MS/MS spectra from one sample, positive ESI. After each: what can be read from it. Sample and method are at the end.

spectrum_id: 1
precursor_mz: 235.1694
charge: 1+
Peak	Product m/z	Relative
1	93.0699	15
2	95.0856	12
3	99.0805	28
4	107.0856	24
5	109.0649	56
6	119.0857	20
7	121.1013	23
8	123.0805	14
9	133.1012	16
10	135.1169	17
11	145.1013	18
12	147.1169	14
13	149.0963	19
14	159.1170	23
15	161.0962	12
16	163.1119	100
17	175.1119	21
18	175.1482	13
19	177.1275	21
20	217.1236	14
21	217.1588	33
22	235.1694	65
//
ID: Composition C15H23O2+; not identified further. Confidence 1.00. RT 7.4 min.
Peak formulas, by exact mass: 235.1694 C15H23O2+ precursor | 217.1588 C15H21O+ loss of H2O | 177.1275 C12H17O+ loss of C3H6O | 175.1482 C13H19+ loss of C2H4O2 | 175.1119 C12H15O+ loss of C3H8O | 163.1119 C11H15O+ loss of C4H8O | 161.0962 C11H13O+ loss of C4H10O | 159.1170 C12H15+ loss of C3H8O2 | 147.1169 C11H15+ loss of C4H8O2 | 145.1013 C11H13+ loss of C4H10O2 | 135.1169 C10H15+ | 119.0857 C9H11+ | 109.0649 C7H9O+ | 107.0856 C8H11+ | 99.0805 C6H11O+ | 95.0856 C7H11+ | 93.0699 C7H9+

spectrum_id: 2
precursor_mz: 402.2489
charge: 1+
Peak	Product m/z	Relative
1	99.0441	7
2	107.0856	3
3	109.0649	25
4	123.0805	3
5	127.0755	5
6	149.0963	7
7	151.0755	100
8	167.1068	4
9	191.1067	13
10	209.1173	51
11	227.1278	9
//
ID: Likely formula C20H32O7 ([M+NH4]+, ion C20H36NO7+). Confidence 0.99. RT 7.6 min.
Peak formulas, by exact mass: 227.1278 C12H19O4+ | 209.1173 C12H17O3+ | 191.1067 C12H15O2+ | 151.0755 C9H11O2+ | 127.0755 C7H11O2+ | 109.0649 C7H9O+ | 99.0441 C5H7O2+

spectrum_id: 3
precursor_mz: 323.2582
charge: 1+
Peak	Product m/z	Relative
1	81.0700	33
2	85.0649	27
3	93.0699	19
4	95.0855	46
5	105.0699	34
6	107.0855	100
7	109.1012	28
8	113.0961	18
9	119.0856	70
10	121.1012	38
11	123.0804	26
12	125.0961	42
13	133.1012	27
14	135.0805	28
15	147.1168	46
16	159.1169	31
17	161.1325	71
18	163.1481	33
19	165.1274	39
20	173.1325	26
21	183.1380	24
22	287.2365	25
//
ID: Composition C20H35O3+; not identified further. Confidence 1.00. RT 7.6 min.
Peak formulas, by exact mass: 287.2365 C20H31O+ loss of 2 H2O | 183.1380 C11H19O2+ | 173.1325 C13H17+ | 165.1274 C11H17O+ | 163.1481 C12H19+ | 161.1325 C12H17+ | 159.1169 C12H15+ | 147.1168 C11H15+ | 125.0961 C8H13O+ | 119.0856 C9H11+ | 113.0961 C7H13O+ | 109.1012 C8H13+ | 107.0855 C8H11+ | 105.0699 C8H9+ | 95.0855 C7H11+ | 93.0699 C7H9+ | 85.0649 C5H9O+ | 81.0700 C6H9+

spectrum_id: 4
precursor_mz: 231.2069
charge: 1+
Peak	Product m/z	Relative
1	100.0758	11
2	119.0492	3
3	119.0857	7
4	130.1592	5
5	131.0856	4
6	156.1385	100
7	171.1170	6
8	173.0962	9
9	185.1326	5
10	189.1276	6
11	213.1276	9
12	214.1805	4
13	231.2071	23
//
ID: Likely formula C12H26N2O2 ([M+H]+, ion C12H27N2O2+). Confidence 0.96. RT 7.7 min.
Peak formulas, by exact mass: 231.2071 C12H27N2O2+ precursor | 214.1805 C12H24NO2+ loss of NH3 | 156.1385 C9H18NO+ loss of C3H9NO | 130.1592 C8H20N+ | 119.0857 C9H11+ | 100.0758 C5H10NO+
Possible structures for C12H26N2O2 [M+H]+ (probability): 10% 1,1-dibutyl-3-(3-hydroxypropyl)urea, CCCCN(CCCC)C(=O)NCCCO | 90% something else

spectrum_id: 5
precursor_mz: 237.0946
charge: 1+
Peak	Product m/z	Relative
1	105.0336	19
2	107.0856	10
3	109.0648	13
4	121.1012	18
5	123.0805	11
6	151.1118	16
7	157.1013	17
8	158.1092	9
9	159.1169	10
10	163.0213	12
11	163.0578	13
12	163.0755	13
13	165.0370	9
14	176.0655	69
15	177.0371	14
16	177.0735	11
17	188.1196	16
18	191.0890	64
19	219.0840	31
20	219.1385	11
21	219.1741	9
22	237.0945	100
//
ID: Composition C13H17O2S+; not identified further. Confidence 0.98. RT 7.9 min.
Peak formulas, by exact mass: 237.0945 C13H17O2S+ precursor | 219.0840 C13H15OS+ loss of H2O | 191.0890 C12H15S+ loss of CH2O2 | 188.1196 C13H16O+• | 177.0735 C11H13S+ loss of C2H4O2 | 177.0371 C10H9OS+ loss of C3H8O | 176.0655 C11H12S+• | 165.0370 C9H9OS+ loss of C4H8O | 163.0755 C10H11O2+ loss of C3H6S | 163.0578 C10H11S+ loss of C3H6O2 | 163.0213 C9H7OS+ loss of C4H10O | 159.1169 C12H15+ loss of CH2O2S | 158.1092 C12H14+• | 157.1013 C12H13+ loss of CH4O2S | 151.1118 C10H15O+ loss of C3H2OS | 109.0648 C7H9O+ | 107.0856 C8H11+ | 105.0336 C7H5O+

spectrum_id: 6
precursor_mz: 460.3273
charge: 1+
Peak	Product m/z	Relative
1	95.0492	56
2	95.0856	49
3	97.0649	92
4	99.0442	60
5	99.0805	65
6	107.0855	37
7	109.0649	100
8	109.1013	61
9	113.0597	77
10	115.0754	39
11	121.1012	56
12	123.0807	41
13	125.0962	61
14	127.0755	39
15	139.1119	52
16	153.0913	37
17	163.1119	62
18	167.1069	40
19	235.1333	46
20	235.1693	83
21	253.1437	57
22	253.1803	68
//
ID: Composition C24H46NO7+; not identified further. Confidence 1.00. RT 7.9 min.
Peak formulas, by exact mass: 253.1803 C15H25O3+ | 253.1437 C14H21O4+ | 235.1693 C15H23O2+ | 235.1333 C14H19O3+ | 167.1069 C10H15O2+ | 163.1119 C11H15O+ | 153.0913 C9H13O2+ | 139.1119 C9H15O+ | 127.0755 C7H11O2+ | 125.0962 C8H13O+ | 115.0754 C6H11O2+ | 113.0597 C6H9O2+ | 109.1013 C8H13+ | 109.0649 C7H9O+ | 107.0855 C8H11+ | 99.0805 C6H11O+ | 99.0442 C5H7O2+ | 97.0649 C6H9O+ | 95.0856 C7H11+ | 95.0492 C6H7O+

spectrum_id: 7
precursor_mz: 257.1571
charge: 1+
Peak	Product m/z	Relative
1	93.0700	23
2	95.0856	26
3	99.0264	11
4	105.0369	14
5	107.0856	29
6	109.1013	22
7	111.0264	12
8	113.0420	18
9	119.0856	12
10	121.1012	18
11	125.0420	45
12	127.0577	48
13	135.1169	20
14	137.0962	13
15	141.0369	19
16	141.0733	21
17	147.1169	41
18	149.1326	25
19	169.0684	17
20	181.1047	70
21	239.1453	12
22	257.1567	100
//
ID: Composition C14H25O2S+; not identified further. Confidence 0.97. RT 8.1 min.
Peak formulas, by exact mass: 257.1567 C14H25O2S+ precursor | 181.1047 C11H17S+ loss of C3H8O2 | 169.0684 C9H13OS+ loss of C5H12O | 149.1326 C11H17+ | 147.1169 C11H15+ | 141.0733 C8H13S+ | 141.0369 C7H9OS+ | 137.0962 C9H13O+ | 135.1169 C10H15+ | 127.0577 C7H11S+ | 125.0420 C7H9S+ | 119.0856 C9H11+ | 113.0420 C6H9S+ | 111.0264 C6H7S+ | 109.1013 C8H13+ | 107.0856 C8H11+ | 105.0369 C4H9OS+ | 99.0264 C5H7S+ | 95.0856 C7H11+ | 93.0700 C7H9+

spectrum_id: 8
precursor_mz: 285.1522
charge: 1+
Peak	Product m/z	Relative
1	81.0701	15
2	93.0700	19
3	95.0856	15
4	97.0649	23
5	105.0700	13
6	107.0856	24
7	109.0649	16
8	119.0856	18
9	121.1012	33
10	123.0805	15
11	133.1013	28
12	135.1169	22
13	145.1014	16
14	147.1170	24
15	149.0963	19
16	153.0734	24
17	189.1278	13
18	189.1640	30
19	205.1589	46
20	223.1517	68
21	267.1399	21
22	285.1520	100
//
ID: Composition C15H25O3S+; not identified further. Confidence 0.91. RT 8.2 min.
Peak formulas, by exact mass: 285.1520 C15H25O3S+ precursor | 223.1517 C14H23S+ loss of CH2O3 | 205.1589 C14H21O+ loss of CH4O2S | 189.1640 C14H21+ loss of CH4O3S | 189.1278 C13H17O+ loss of C2H8O2S | 153.0734 C9H13S+ | 147.1170 C11H15+ | 145.1014 C11H13+ | 135.1169 C10H15+ | 119.0856 C9H11+ | 109.0649 C7H9O+ | 107.0856 C8H11+ | 105.0700 C8H9+ | 97.0649 C6H9O+ | 95.0856 C7H11+ | 93.0700 C7H9+ | 81.0701 C6H9+

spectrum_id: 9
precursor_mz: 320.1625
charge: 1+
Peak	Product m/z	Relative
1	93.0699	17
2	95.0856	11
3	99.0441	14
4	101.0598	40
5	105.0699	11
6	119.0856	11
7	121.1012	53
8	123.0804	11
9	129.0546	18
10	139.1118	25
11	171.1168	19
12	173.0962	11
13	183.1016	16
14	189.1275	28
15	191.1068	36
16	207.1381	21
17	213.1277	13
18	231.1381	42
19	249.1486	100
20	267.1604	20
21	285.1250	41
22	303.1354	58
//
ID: Composition C15H27ClNO4+; not identified further. Confidence 0.91. RT 8.3 min.
Peak formulas, by exact mass: 303.1354 C15H24ClO4+ loss of NH3 | 285.1250 C15H22ClO3+ loss of H2O + NH3 | 207.1381 C13H19O2+ | 191.1068 C12H15O2+ | 189.1275 C13H17O+ | 183.1016 C10H15O3+ | 173.0962 C12H13O+ | 171.1168 C13H15+ | 139.1118 C9H15O+ | 129.0546 C6H9O3+ | 119.0856 C9H11+ | 105.0699 C8H9+ | 101.0598 C5H9O2+ | 99.0441 C5H7O2+ | 95.0856 C7H11+ | 93.0699 C7H9+

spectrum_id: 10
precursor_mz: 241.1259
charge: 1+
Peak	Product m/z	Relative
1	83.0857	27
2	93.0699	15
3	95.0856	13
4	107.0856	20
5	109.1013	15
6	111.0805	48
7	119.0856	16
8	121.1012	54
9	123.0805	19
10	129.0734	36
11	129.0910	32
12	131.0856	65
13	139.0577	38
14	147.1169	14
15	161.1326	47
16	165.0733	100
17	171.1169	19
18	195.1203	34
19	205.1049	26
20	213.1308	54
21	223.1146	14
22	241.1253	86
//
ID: Composition C13H21O2S+; not identified further. Confidence 0.98. RT 8.5 min.
Peak formulas, by exact mass: 241.1253 C13H21O2S+ precursor | 223.1146 C13H19OS+ loss of H2O | 213.1308 C12H21OS+ loss of CO | 205.1049 C13H17S+ loss of 2 H2O | 195.1203 C12H19S+ loss of CH2O2 | 171.1169 C13H15+ loss of H6O2S | 165.0733 C10H13S+ loss of C3H8O2 | 161.1326 C12H17+ loss of CH4O2S | 147.1169 C11H15+ loss of C2H6O2S | 139.0577 C8H11S+ | 131.0856 C10H11+ | 129.0910 C7H13O2+ | 129.0734 C7H13S+ | 119.0856 C9H11+ | 111.0805 C7H11O+ | 109.1013 C8H13+ | 107.0856 C8H11+ | 95.0856 C7H11+ | 93.0699 C7H9+ | 83.0857 C6H11+

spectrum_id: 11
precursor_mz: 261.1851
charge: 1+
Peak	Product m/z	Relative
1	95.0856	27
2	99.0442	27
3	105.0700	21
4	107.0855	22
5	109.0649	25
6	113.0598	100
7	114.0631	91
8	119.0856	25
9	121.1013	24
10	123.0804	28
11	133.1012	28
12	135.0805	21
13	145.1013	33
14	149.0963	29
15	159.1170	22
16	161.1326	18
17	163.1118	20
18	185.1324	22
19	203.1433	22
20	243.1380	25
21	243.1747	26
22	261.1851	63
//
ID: Composition C17H25O2+; not identified further. Confidence 1.00. RT 8.6 min.
Peak formulas, by exact mass: 261.1851 C17H25O2+ precursor | 243.1747 C17H23O+ loss of H2O | 203.1433 C14H19O+ loss of C3H6O | 185.1324 C14H17+ loss of C3H8O2 | 163.1118 C11H15O+ loss of C6H10O | 161.1326 C12H17+ | 159.1170 C12H15+ | 145.1013 C11H13+ | 119.0856 C9H11+ | 113.0598 C6H9O2+ | 109.0649 C7H9O+ | 107.0855 C8H11+ | 105.0700 C8H9+ | 99.0442 C5H7O2+ | 95.0856 C7H11+

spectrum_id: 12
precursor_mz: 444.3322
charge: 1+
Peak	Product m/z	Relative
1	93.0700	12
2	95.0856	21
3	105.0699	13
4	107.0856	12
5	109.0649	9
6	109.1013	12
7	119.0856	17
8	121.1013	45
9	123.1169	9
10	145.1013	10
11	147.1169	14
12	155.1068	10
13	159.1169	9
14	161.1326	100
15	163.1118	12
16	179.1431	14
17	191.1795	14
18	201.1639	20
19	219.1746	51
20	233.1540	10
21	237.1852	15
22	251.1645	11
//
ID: Likely formula C24H42O6 ([M+NH4]+, ion C24H46NO6+). Confidence 0.97. RT 8.7 min.
Peak formulas, by exact mass: 237.1852 C15H25O2+ | 233.1540 C15H21O2+ | 219.1746 C15H23O+ | 201.1639 C15H21+ | 191.1795 C14H23+ | 179.1431 C12H19O+ | 163.1118 C11H15O+ | 161.1326 C12H17+ | 159.1169 C12H15+ | 155.1068 C9H15O2+ | 147.1169 C11H15+ | 145.1013 C11H13+ | 123.1169 C9H15+ | 119.0856 C9H11+ | 109.1013 C8H13+ | 109.0649 C7H9O+ | 107.0856 C8H11+ | 105.0699 C8H9+ | 95.0856 C7H11+ | 93.0700 C7H9+

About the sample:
Source given for the study: environmental samples
Mass spectrometer: Q Exactive
Study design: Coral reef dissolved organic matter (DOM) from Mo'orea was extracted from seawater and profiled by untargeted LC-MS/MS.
Setting: coral reef, Mo'orea
Method: Q Exactive LC-MS/MS, PPL extract
Material: seawater DOM (PPL extract)
Title: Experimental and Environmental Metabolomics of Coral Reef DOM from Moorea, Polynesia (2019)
